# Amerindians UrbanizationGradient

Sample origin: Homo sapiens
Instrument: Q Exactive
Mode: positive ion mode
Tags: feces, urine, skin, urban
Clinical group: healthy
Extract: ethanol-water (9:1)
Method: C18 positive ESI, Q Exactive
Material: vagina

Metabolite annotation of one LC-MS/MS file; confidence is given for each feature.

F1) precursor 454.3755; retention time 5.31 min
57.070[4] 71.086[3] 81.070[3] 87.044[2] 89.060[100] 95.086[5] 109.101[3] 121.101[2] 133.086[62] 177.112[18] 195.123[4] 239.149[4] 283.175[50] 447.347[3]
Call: Ion C23H52NO7+, likely [M+NH4]+ of C23H48O7; structure open.
Possible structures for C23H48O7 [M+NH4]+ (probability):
  0.13 CCCCCCCCCCCOCCOCCOCCOCCOCCOCCO
  0.11 CCCCCCCCCC(C)OCCOCCOCCOCCOCCOCCO (in silico)
  0.03 CCCCCCC(CCCC)OCCOCCOCCOCCOCCOCCO
  0.03 CCCCCCCCC(CC)OCCOCCOCCOCCOCCOCCO (in silico)
  0.70 not listed
Assigned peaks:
  283.175 C12H27O7+
  177.112 C8H17O4+
  95.086 C7H11+
  89.060 C4H9O2+
  57.070 C4H9+

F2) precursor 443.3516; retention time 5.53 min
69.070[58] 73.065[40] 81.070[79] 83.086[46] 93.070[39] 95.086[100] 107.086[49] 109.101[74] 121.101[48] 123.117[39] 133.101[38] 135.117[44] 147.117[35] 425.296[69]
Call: Ion C29H47O3+, likely [M+H]+ of C29H46O3; structure open.
Assigned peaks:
  147.117 C11H15+
  135.117 C10H15+
  123.117 C9H15+
  109.101 C8H13+
  107.086 C8H11+
  95.086 C7H11+
  93.070 C7H9+
  83.086 C6H11+
  81.070 C6H9+
  73.065 C4H9O+
  69.070 C5H9+

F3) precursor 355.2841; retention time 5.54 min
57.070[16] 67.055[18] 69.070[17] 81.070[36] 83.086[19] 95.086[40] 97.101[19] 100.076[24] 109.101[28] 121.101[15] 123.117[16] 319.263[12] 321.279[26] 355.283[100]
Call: Ion C21H39O4+, likely [M+H]+ of C21H38O4; structure open. Class: Fatty Acyls.
Assigned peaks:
  355.283 C21H39O4+ (precursor)
  319.263 C21H35O2+ loss of 2 H2O
  123.117 C9H15+
  109.101 C8H13+
  97.101 C7H13+
  95.086 C7H11+
  83.086 C6H11+
  81.070 C6H9+
  69.070 C5H9+
  67.055 C5H7+
  57.070 C4H9+

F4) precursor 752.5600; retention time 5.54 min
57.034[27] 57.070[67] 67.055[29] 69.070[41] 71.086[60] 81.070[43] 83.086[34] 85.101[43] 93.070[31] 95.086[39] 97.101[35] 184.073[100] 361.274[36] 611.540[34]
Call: Ion formula probably C43H79NO7P+. Class: Glycerophospholipids.
Assigned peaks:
  611.540 C41H71O3+
  361.274 C23H37O3+
  184.073 C5H15NO4P+
  97.101 C7H13+
  95.086 C7H11+
  93.070 C7H9+
  85.101 C6H13+
  83.086 C6H11+
  81.070 C6H9+
  71.086 C5H11+
  69.070 C5H9+
  67.055 C5H7+
  57.070 C4H9+
  57.034 C3H5O+

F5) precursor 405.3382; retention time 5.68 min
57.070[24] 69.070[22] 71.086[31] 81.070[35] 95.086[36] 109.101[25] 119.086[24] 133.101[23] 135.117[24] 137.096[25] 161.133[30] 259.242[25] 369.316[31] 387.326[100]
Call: Formula only (level 4): ion C26H45O3+; adduct uncertain.
Assigned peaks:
  387.326 C26H43O2+ loss of H2O
  369.316 C26H41O+ loss of 2 H2O
  259.242 C19H31+
  161.133 C12H17+
  137.096 C9H13O+
  135.117 C10H15+
  119.086 C9H11+
  109.101 C8H13+
  95.086 C7H11+
  81.070 C6H9+
  71.086 C5H11+
  69.070 C5H9+
  57.070 C4H9+

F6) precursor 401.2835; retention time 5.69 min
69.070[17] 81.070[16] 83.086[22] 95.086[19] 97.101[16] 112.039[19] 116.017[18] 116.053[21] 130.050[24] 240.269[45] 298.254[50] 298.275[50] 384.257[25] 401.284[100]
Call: Ion C21H41N2O3S+, likely [M+H]+ of C21H40N2O3S; structure open.
Possible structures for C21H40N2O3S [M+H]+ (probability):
  0.19 CCCCCCCCCCCCCCCC1NC(C(=O)NCC(=O)O)CS1 (in silico)
  0.81 not listed
Assigned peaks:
  401.284 C21H41N2O3S+ (precursor)
  384.257 C21H38NO3S+ loss of NH3
  298.275 C18H36NO2+
  298.254 C21H32N+
  240.269 C16H34N+
  130.050 C5H8NO3+
  116.053 C5H10NS+
  116.017 C4H6NOS+
  112.039 C5H6NO2+
  97.101 C7H13+
  95.086 C7H11+
  83.086 C6H11+
  81.070 C6H9+
  69.070 C5H9+

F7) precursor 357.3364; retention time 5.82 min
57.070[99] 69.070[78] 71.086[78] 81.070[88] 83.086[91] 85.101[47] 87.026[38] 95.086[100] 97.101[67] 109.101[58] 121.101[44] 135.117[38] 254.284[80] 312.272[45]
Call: Ion C22H45O3+, likely [M+H]+ of C22H44O3; structure open. Class: Fatty Acyls.
Assigned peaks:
  135.117 C10H15+
  109.101 C8H13+
  97.101 C7H13+
  95.086 C7H11+
  85.101 C6H13+
  83.086 C6H11+
  81.070 C6H9+
  71.086 C5H11+
  69.070 C5H9+
  57.070 C4H9+

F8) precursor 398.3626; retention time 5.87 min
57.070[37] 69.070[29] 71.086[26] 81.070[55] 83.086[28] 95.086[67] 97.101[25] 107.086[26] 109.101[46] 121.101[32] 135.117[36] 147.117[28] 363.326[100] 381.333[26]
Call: Ion formula probably C24H48NO3+.
Assigned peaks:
  363.326 C24H43O2+ loss of H2O + NH3
  147.117 C11H15+
  135.117 C10H15+
  109.101 C8H13+
  107.086 C8H11+
  97.101 C7H13+
  95.086 C7H11+
  83.086 C6H11+
  81.070 C6H9+
  71.086 C5H11+
  69.070 C5H9+
  57.070 C4H9+

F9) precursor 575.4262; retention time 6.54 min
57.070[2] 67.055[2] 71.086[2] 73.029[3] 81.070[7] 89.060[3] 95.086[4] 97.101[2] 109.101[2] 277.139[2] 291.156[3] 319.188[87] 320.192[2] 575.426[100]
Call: Ion C33H60NaO6+, likely [M+Na]+ of C33H60O6; structure open.
Assigned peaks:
  575.426 C33H60NaO6+ (precursor)
  319.188 C17H28NaO4+
  95.086 C7H11+
  81.070 C6H9+

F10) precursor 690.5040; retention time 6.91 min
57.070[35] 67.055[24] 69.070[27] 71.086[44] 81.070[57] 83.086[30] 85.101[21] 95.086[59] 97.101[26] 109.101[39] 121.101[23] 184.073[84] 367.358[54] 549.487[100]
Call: Ion formula C37H73NO8P+; adduct and structure open. Class: Glycerophospholipids.
Assigned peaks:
  549.487 C35H65O4+
  367.358 C24H47O2+
  184.073 C5H15NO4P+
  109.101 C8H13+
  97.101 C7H13+
  95.086 C7H11+
  85.101 C6H13+
  83.086 C6H11+
  81.070 C6H9+
  71.086 C5H11+
  69.070 C5H9+
  67.055 C5H7+
  57.070 C4H9+

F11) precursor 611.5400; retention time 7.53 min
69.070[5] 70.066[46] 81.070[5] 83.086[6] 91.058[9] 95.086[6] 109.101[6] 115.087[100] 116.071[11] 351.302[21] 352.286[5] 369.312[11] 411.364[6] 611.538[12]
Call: Ion C36H71N2O5+, likely [M+H]+ of C36H70N2O5; structure open.
Possible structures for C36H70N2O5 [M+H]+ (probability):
  0.08 CCCCCCCCCCCCCC(CC(=O)NC(CCCN)C(=O)O)OC(=O)CCCCCCCCCCCC(C)C (in silico)
  0.03 CC(C)CCCCCCCCCCCC(=O)OC(CCCCCCCCCCC(C)C)CC(=O)NC(CCCN)C(=O)O (in silico)
  0.89 not listed
Assigned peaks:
  611.538 C36H71N2O5+ (precursor)
  369.312 C21H41N2O3+
  352.286 C21H38NO3+
  351.302 C21H39N2O2+
  116.071 C5H10NO2+
  115.087 C5H11N2O+
  109.101 C8H13+
  95.086 C7H11+
  83.086 C6H11+
  81.070 C6H9+
  70.066 C4H8N+
  69.070 C5H9+

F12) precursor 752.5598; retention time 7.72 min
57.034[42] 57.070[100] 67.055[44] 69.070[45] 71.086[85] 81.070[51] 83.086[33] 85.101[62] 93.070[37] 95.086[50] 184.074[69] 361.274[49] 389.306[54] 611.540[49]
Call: Ion formula C43H79NO7P+; adduct and structure open. Class: Glycerophospholipids.
Assigned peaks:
  611.540 C41H71O3+
  389.306 C25H41O3+
  361.274 C23H37O3+
  184.074 C5H15NO4P+
  95.086 C7H11+
  93.070 C7H9+
  85.101 C6H13+
  83.086 C6H11+
  81.070 C6H9+
  71.086 C5H11+
  69.070 C5H9+
  67.055 C5H7+
  57.070 C4H9+
  57.034 C3H5O+
